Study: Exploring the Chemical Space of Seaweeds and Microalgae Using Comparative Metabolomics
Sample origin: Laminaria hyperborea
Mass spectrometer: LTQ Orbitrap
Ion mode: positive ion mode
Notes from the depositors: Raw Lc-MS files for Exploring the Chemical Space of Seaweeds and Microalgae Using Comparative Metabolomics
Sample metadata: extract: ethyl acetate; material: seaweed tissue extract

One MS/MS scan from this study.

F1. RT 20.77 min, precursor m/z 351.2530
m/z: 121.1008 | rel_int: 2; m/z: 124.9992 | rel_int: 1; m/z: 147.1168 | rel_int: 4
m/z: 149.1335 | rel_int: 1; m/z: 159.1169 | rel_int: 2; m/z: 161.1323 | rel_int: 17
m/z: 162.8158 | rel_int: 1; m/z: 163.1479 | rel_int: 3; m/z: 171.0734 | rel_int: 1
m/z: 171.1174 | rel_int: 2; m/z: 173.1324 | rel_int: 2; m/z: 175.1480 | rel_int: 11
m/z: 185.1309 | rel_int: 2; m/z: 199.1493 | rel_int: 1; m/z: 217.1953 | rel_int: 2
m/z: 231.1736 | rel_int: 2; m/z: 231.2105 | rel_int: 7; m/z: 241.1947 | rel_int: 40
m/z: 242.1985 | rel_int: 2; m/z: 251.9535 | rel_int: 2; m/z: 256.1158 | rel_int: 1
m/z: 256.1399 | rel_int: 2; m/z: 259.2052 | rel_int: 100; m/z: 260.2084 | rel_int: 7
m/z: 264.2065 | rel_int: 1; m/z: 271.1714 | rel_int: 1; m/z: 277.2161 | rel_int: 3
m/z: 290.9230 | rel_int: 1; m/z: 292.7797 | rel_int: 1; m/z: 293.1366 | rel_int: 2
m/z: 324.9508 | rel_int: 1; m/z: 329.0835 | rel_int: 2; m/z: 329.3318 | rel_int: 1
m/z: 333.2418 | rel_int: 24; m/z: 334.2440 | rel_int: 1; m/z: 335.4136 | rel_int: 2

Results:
F1 (351.2530): Ion formula C21H35O4+; adduct and structure open.
